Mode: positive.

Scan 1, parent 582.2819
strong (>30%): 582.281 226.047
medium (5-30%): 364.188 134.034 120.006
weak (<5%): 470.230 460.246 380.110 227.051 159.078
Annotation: No confident match or formula. Retention 431 s.

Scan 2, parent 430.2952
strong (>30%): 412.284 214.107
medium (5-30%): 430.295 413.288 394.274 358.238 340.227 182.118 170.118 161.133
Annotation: C26H39NO4, [M+H]+, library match (level 2). SMILES CCC(C)c1c(O)c(C(=O)C2C3C(C)CC(C)CC3C=CC2C2(C)OC2C)c(O)n1C. Retention 435 s.

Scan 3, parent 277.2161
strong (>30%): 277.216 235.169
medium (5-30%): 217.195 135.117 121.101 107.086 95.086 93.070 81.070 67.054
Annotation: Composition C18H29O2+; not identified further. Likely class: Fatty Acyls. Estimated probability 1.00. Retention 433 s.

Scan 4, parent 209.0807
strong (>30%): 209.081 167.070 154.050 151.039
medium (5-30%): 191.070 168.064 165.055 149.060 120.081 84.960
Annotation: C11H13O4+; most likely C11H12O4 as [M+H]+. No structure assigned. Estimated probability 0.94. Retention 438 s.
Possible structures for C11H12O4 [M+H]+ (probability): 0.06 Cc1cc(O)cc2c1C(=O)CC(C)(O)O2 (in silico); 0.05 1-(2,4-dihydroxy-6-methylphenyl)butane-1,3-dione, CC(=O)CC(=O)c1c(C)cc(O)cc1O; 0.04 2,5-dihydroxy-2,8-dimethyl-3H-chromen-4-one, Cc1ccc(O)c2c1OC(C)(O)CC2=O; 0.85 something else

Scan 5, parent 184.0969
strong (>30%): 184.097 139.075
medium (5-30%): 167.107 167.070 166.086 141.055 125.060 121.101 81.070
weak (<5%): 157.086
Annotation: C9H14NO3+; most likely C9H13NO3 as [M+H]+. No structure assigned. Estimated probability 0.92. Retention 439 s.
Possible structures for C9H13NO3 [M+H]+ (probability): 0.20 3-Aipta, CC(=O)C1=C(O)C(C(C)C)NC1=O; 0.80 something else

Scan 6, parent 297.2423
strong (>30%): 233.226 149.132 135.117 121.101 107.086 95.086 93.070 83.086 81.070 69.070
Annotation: Composition C18H33O3+; not identified further. Estimated probability 1.00. Retention 430 s.

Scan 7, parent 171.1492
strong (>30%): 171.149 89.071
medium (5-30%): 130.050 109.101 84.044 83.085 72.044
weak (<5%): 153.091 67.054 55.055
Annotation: C9H19N2O+; most likely C9H18N2O as [M+H]+. No structure assigned. Estimated probability 0.93. Retention 432 s.
Possible structures for C9H18N2O [M+H]+ (probability): 0.14 3-Cyclohexyl-1,1-dimethylurea, CN(C)C(=O)NC1CCCCC1; 0.86 something else

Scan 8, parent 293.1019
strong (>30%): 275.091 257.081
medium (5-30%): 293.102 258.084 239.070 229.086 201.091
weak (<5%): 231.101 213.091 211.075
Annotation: C15H16O6, [M+H]+: Altenuene or an isomer (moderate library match). COc1cc(O)c2c(c1)C1=CC(O)C(O)CC1(C)OC2=O. Retention 437 s.

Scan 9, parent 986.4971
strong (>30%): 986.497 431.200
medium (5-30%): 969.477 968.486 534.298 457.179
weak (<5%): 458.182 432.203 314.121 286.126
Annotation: Unknown. Retention 436 s.

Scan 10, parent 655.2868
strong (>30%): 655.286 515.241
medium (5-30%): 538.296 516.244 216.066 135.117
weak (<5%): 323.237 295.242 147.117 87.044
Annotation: Not annotated. Retention 434 s.

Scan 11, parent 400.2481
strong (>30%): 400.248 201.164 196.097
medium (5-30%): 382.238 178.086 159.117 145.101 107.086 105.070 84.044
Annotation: [M+H]+ of Altersetin (C24H33NO4); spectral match. OC(=C1C(=O)C(C(C)O)N=C1O)C1(C)C(C=CC=CC)C=CC2CC(C)CCC21 Alternative with the same formula: CC=CC=CC1C=CC2CC(C)CCC2C1(C)C(=O)c1c(O)[nH]c(C(C)O)c1O. Retention 436 s.

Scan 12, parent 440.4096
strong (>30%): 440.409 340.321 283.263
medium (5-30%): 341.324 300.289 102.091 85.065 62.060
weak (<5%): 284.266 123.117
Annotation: C27H54NO3+; most likely C27H53NO3 as [M+H]+. No structure assigned. Estimated probability 0.98. Retention 433 s.
Possible structures for C27H53NO3 [M+H]+ (probability): 0.20 CCCCCCCCCCCCCCCC(=O)OCCN1C(C)(C)CC(O)CC1(C)C (in silico); 0.80 something else

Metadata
Species: Alternaria
MS platform: Q Exactive
Preparation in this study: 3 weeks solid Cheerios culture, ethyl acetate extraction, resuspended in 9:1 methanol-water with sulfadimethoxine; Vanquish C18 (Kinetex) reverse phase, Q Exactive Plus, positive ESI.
Material: fungal culture extract
Extract: ethyl acetate
Time: 3 weeks
Method: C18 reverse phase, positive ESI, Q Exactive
Project: Chemical and Genetic Fungal Diversity
Repository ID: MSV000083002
